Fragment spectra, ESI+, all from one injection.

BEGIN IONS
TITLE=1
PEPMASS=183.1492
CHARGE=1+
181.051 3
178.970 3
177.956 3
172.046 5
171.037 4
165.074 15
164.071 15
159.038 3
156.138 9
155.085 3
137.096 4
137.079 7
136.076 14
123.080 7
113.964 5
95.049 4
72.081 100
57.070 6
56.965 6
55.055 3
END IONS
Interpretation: Ion formula C10H19N2O+; adduct and structure open. (p = 0.98). Retention 3.3 min.
Peak assignments: 156.138 C9H18NO+ (loss of HCN); 137.096 C9H13O+ (loss of CH6N2); 123.080 C8H11O+ (loss of C2H8N2); 72.081 C4H10N+; 57.070 C4H9+

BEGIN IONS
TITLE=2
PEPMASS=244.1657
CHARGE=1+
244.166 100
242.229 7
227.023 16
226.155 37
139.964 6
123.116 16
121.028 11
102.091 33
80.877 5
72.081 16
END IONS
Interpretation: Best ion formula, uncertain: C11H22N3O3+. (p = 0.77). Retention 1.8 min.
Peak assignments: 244.166 C11H22N3O3+ precursor; 226.155 C11H20N3O2+ (loss of H2O); 123.116 C9H15+; 121.028 C7H5O2+; 102.091 C5H12NO+; 72.081 C4H10N+

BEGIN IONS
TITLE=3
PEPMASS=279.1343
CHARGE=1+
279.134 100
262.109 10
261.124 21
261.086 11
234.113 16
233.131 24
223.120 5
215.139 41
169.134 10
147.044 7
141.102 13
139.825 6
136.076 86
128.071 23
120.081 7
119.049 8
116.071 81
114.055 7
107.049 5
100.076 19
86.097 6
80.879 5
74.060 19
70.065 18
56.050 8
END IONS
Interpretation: Ion formula C14H19N2O4+; adduct and structure open. (p = 1.00). Retention 0.6 min.
Peak assignments: 279.134 C14H19N2O4+ precursor; 261.124 C14H17N2O3+ (loss of H2O); 234.113 C13H16NO3+ (loss of CH3NO); 147.044 C9H7O2+; 141.102 C7H13N2O+; 136.076 C8H10NO+; 128.071 C6H10NO2+; 120.081 C8H10N+; 119.049 C8H7O+; 116.071 C5H10NO2+; 114.055 C5H8NO2+; 107.049 C7H7O+; 100.076 C5H10NO+; 86.097 C5H12N+; 74.060 C3H8NO+; 70.065 C4H8N+; 56.050 C3H6N+

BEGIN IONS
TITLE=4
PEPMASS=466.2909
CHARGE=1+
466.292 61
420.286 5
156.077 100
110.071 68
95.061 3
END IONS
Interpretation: Best ion formula, uncertain: C24H40N3O6+. (p = 0.64). Retention 3.4 min.
Peak assignments: 466.292 C24H40N3O6+ precursor; 420.286 C23H38N3O4+ (loss of CH2O2); 156.077 C6H10N3O2+; 110.071 C5H8N3+

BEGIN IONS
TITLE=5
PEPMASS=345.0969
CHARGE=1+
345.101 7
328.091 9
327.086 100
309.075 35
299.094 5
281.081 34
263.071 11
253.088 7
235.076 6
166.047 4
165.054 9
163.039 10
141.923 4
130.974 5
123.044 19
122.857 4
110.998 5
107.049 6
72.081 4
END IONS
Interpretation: C18H17O7+; most likely C18H16O7 as [M+H]+. No structure assigned. (p = 0.93). Retention 2.3 min.
Peak assignments: 327.086 C18H15O6+ (loss of H2O); 281.081 C17H13O4+ (loss of CH2O2 + H2O); 263.071 C17H11O3+ (loss of CH6O4); 235.076 C16H11O2+; 165.054 C9H9O3+; 163.039 C9H7O3+; 123.044 C7H7O2+; 107.049 C7H7O+

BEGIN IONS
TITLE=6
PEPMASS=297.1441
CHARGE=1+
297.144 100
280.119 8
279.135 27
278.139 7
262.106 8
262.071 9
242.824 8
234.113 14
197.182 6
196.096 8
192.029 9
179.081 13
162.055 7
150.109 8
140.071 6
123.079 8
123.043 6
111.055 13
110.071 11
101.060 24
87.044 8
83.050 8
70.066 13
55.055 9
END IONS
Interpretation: Best ion formula, uncertain: C14H21N2O5+. (p = 0.77). Retention 0.6 min.
Peak assignments: 297.144 C14H21N2O5+ precursor; 280.119 C14H18NO5+ (loss of NH3); 279.135 C14H19N2O4+ (loss of H2O); 234.113 C13H16NO3+ (loss of CH5NO2); 196.096 C10H14NO3+; 179.081 C9H11N2O2+; 162.055 C9H8NO2+; 140.071 C7H10NO2+; 123.043 C7H7O2+; 111.055 C5H7N2O+; 101.060 C5H9O2+; 87.044 C4H7O2+; 83.050 C5H7O+; 70.066 C4H8N+; 55.055 C4H7+

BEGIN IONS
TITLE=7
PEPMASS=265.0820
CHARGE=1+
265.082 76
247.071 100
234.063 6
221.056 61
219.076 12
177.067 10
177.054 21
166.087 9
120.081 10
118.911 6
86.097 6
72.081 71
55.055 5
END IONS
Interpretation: Best ion formula, uncertain: C12H13N2O5+. (p = 0.64). Retention 1.9 min.
Peak assignments: 265.082 C12H13N2O5+ precursor; 247.071 C12H11N2O4+ (loss of H2O); 221.056 C10H9N2O4+ (loss of C2H4O); 219.076 C11H11N2O3+ (loss of CH2O2); 177.054 C10H9O3+ (loss of C2H4N2O2); 166.087 C9H12NO2+ (loss of C3HNO3); 120.081 C8H10N+; 55.055 C4H7+

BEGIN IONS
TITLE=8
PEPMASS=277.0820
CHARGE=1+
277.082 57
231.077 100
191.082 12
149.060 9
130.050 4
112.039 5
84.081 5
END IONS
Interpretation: C13H13N2O5+; most likely C13H12N2O5 as [M+H]+. No structure assigned. (p = 0.76). Retention 0.6 min.
Peak assignments: 277.082 C13H13N2O5+ precursor; 231.077 C12H11N2O3+ (loss of CH2O2); 191.082 C10H11N2O2+ (loss of C3H2O3); 149.060 C9H9O2+; 112.039 C5H6NO2+

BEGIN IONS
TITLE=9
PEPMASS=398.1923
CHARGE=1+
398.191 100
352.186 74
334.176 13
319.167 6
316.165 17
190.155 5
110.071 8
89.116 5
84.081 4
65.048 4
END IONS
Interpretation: Best ion formula, uncertain: C18H28N3O7+. (p = 0.64). Retention 2.2 min.
Peak assignments: 398.191 C18H28N3O7+ precursor; 352.186 C17H26N3O5+ (loss of CH2O2); 334.176 C17H24N3O4+ (loss of CH2O2 + H2O); 316.165 C17H22N3O3+ (loss of CH6O4); 190.155 C8H20N3O2+; 110.071 C5H8N3+; 84.081 C5H10N+

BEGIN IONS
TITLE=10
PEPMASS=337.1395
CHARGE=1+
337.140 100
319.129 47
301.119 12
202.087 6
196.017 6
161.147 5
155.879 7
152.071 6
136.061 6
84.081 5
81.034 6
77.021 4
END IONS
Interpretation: Best ion formula, uncertain: C16H21N2O6+. (p = 0.83). Retention 0.5 min.
Peak assignments: 337.140 C16H21N2O6+ precursor; 319.129 C16H19N2O5+ (loss of H2O); 301.119 C16H17N2O4+ (loss of 2 H2O); 202.087 C12H12NO2+; 152.071 C8H10NO2+; 136.061 C4H10NO4+; 84.081 C5H10N+; 81.034 C5H5O+
Structure candidates for C16H20N2O6 [M+H]+, most likely first: 6% Cc1ncc(CO)c(C(O)C(O)c2c(CO)cnc(C)c2O)c1O; 5% Cc1ncc(CO)c(Cc2nc(CO)c(O)c(CO)c2CO)c1O (in silico); 4% CC1(C)Oc2ccc(NC(=O)CCC(=O)O)cc2N(CCO)C1=O; 3% CC1(C)Oc2cc(NC(=O)CCC(=O)O)ccc2N(CCO)C1=O; 82% none of these

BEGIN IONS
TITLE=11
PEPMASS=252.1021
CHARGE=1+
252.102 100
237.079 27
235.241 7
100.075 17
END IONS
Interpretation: Ion formula C16H14NO2+; adduct and structure open. (p = 0.90). Retention 2.2 min.
Peak assignments: 252.102 C16H14NO2+ precursor; 237.079 C15H11NO2+•

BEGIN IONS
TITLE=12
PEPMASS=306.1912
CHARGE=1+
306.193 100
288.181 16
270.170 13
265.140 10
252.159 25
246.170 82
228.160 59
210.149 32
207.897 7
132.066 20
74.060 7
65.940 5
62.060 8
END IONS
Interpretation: C14H28NO6+; most likely C14H27NO6 as [M+H]+. No structure assigned. (p = 0.98). Retention 2.2 min.
Peak assignments: 306.193 C14H28NO6+ precursor; 288.181 C14H26NO5+ (loss of H2O); 270.170 C14H24NO4+ (loss of 2 H2O); 252.159 C14H22NO3+ (loss of 3 H2O); 246.170 C12H24NO4+ (loss of C2H4O2); 228.160 C12H22NO3+ (loss of C2H6O3); 210.149 C12H20NO2+ (loss of C2H8O4); 132.066 C5H10NO3+; 74.060 C3H8NO+; 62.060 C2H8NO+

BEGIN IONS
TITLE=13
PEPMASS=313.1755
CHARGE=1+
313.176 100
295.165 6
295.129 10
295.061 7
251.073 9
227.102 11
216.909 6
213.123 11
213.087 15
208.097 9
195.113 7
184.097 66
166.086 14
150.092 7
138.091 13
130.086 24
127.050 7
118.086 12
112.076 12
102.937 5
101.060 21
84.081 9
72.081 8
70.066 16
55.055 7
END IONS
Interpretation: Ion formula C15H25N2O5+; adduct and structure open. (p = 0.93). Retention 0.5 min.
Peak assignments: 313.176 C15H25N2O5+ precursor; 295.165 C15H23N2O4+ (loss of H2O); 227.102 C10H15N2O4+ (loss of C5H10O); 213.123 C10H17N2O3+; 213.087 C9H13N2O4+; 208.097 C11H14NO3+; 195.113 C10H15N2O2+; 184.097 C9H14NO3+; 166.086 C9H12NO2+; 150.092 C9H12NO+; 138.091 C8H12NO+; 130.086 C6H12NO2+; 127.050 C5H7N2O2+; 118.086 C5H12NO2+; 112.076 C6H10NO+; 101.060 C5H9O2+; 84.081 C5H10N+; 72.081 C4H10N+; 70.066 C4H8N+; 55.055 C4H7+

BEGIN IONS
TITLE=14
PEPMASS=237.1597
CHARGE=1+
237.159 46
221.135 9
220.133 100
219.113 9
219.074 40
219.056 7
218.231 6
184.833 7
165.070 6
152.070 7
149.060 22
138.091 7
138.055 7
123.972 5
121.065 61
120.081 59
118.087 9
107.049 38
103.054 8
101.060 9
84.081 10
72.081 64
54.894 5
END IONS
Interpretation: C13H21N2O2+; most likely C13H20N2O2 as [M+H]+. No structure assigned. (p = 0.93). Retention 0.6 min.
Peak assignments: 237.159 C13H21N2O2+ precursor; 220.133 C13H18NO2+ (loss of NH3); 152.070 C8H10NO2+ (loss of C5H11N); 149.060 C9H9O2+ (loss of C4H12N2); 138.091 C8H12NO+ (loss of C5H9NO); 138.055 C7H8NO2+ (loss of C6H13N); 121.065 C8H9O+; 120.081 C8H10N+; 118.087 C5H12NO2+; 107.049 C7H7O+; 103.054 C8H7+; 101.060 C5H9O2+; 84.081 C5H10N+; 72.081 C4H10N+
Structure candidates for C13H20N2O2 [M+H]+, most likely first: 10% N-(4-aminobutyl)-3-(2-hydroxyphenyl)propanamide, NCCCCNC(=O)CCc1ccccc1O; 8% N-(4-aminobutyl)-3-(4-hydroxyphenyl)propanimidic acid, NCCCCNC(=O)CCc1ccc(O)cc1; 3% NCCCCNC(=O)CCc1cccc(O)c1 (in silico); 79% none of these

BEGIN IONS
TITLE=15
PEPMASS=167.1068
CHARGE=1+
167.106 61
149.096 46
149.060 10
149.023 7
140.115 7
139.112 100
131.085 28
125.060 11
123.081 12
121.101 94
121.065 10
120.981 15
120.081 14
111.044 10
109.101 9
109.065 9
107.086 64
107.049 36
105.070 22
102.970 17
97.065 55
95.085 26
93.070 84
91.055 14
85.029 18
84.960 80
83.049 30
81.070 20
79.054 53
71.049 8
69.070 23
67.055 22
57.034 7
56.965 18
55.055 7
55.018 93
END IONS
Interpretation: The ion is best explained as C10H15O2+. Retention 3.0 min.
Peak assignments: 167.106 C10H15O2+ precursor; 149.096 C10H13O+ (loss of H2O); 139.112 C9H15O+ (loss of CO); 131.085 C10H11+ (loss of 2 H2O); 125.060 C7H9O2+ (loss of C3H6); 123.081 C8H11O+ (loss of C2H4O); 121.101 C9H13+ (loss of CH2O2); 121.065 C8H9O+ (loss of C2H6O); 111.044 C6H7O2+ (loss of C4H8); 109.101 C8H13+ (loss of C2H2O2); 109.065 C7H9O+ (loss of C3H6O); 107.086 C8H11+ (loss of C2H4O2); 107.049 C7H7O+ (loss of C3H8O); 105.070 C8H9+ (loss of C2H6O2); 97.065 C6H9O+ (loss of C4H6O); 95.085 C7H11+ (loss of C3H4O2); 93.070 C7H9+ (loss of C3H6O2); 91.055 C7H7+ (loss of C3H8O2); 85.029 C4H5O2+ (loss of C6H10); 83.049 C5H7O+ (loss of C5H8O); 81.070 C6H9+ (loss of C4H6O2); 79.054 C6H7+ (loss of C4H8O2); 71.049 C4H7O+ (loss of C6H8O); 69.070 C5H9+ (loss of C5H6O2); 67.055 C5H7+; 57.034 C3H5O+; 55.055 C4H7+; 55.018 C3H3O+

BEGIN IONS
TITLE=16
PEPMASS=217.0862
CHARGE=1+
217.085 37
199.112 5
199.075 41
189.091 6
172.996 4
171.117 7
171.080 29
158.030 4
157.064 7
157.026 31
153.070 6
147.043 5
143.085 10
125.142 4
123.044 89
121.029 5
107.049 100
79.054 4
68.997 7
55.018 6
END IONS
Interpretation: Best ion formula, uncertain: C13H13O3+. (p = 0.66). Retention 2.5 min.
Peak assignments: 217.085 C13H13O3+ precursor; 199.075 C13H11O2+ (loss of H2O); 189.091 C12H13O2+ (loss of CO); 171.080 C12H11O+ (loss of CH2O2); 157.064 C11H9O+ (loss of C2H4O2); 153.070 C12H9+ (loss of CH2O2 + H2O); 147.043 C9H7O2+ (loss of C4H6O); 143.085 C11H11+ (loss of C2H2O3); 123.044 C7H7O2+ (loss of C6H6O); 121.029 C7H5O2+ (loss of C6H8O); 107.049 C7H7O+; 79.054 C6H7+; 68.997 C3HO2+; 55.018 C3H3O+

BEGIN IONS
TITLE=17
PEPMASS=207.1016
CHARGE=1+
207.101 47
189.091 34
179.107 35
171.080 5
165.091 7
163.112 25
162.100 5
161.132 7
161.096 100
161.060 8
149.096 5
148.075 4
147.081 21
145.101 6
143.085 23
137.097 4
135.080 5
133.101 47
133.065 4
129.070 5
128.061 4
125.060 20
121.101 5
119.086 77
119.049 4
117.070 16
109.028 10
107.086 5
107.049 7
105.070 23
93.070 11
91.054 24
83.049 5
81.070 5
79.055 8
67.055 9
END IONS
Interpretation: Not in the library, but it fragments like Terrecyclic Acid (C=C1C(=O)CC2C3CCC(C(=O)O)C12CC3(C)C) offset by -42.0470 = -C3H6. So [M+H]+ of C12H14O3. The link is tentative. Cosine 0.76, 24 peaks. Retention 2.7 min.
Peak assignments: 207.101 C12H15O3+ precursor; 189.091 C12H13O2+ (loss of H2O); 179.107 C11H15O2+ (loss of CO); 171.080 C12H11O+ (loss of 2 H2O); 165.091 C10H13O2+ (loss of C2H2O); 161.096 C11H13O+ (loss of CH2O2); 147.081 C10H11O+ (loss of C2H4O2); 145.101 C11H13+ (loss of CH2O3); 143.085 C11H11+ (loss of CH2O2 + H2O); 135.080 C9H11O+ (loss of C3H4O2); 133.101 C10H13+ (loss of C2H2O3); 133.065 C9H9O+ (loss of C3H6O2); 129.070 C10H9+ (loss of C2H6O3); 121.101 C9H13+ (loss of C3H2O3); 119.086 C9H11+ (loss of C3H4O3); 119.049 C8H7O+ (loss of C4H8O2); 117.070 C9H9+ (loss of C3H6O3); 109.028 C6H5O2+ (loss of C6H10O); 107.086 C8H11+; 105.070 C8H9+; 93.070 C7H9+; 91.054 C7H7+; 79.055 C6H7+

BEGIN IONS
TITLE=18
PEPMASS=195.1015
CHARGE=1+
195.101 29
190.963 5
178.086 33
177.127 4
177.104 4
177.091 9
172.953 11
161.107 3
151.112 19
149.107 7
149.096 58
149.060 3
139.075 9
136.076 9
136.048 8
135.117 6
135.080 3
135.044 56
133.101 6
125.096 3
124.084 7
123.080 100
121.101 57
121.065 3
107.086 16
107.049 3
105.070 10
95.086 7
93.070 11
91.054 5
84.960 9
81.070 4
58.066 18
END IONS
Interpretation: C11H15O3+; most likely C11H14O3 as [M+H]+. No structure assigned. (p = 0.96). Retention 2.4 min.
Peak assignments: 195.101 C11H15O3+ precursor; 177.091 C11H13O2+ (loss of H2O); 151.112 C10H15O+ (loss of CO2); 149.096 C10H13O+ (loss of CH2O2); 139.075 C8H11O2+ (loss of C3H4O); 135.044 C8H7O2+ (loss of C3H8O); 133.101 C10H13+ (loss of CH2O3); 123.080 C8H11O+ (loss of C3H4O2); 121.101 C9H13+ (loss of C2H2O3); 107.086 C8H11+ (loss of C3H4O3); 105.070 C8H9+ (loss of C3H6O3); 95.086 C7H11+; 93.070 C7H9+; 91.054 C7H7+

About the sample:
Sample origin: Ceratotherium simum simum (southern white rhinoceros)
Instrument: Q Exactive
Preparation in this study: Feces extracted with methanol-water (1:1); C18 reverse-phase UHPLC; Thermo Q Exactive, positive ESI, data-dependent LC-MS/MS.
Run details: extract: methanol-water (1:1); material: feces; setting: zoo; method: C18 reverse phase, positive ESI, Q Exactive; sex: female; latitude and longitude as deposited: 32.88 N, 117.23 W; health: healthy
Study: SD Zoo - Rhino fecal samples 2019
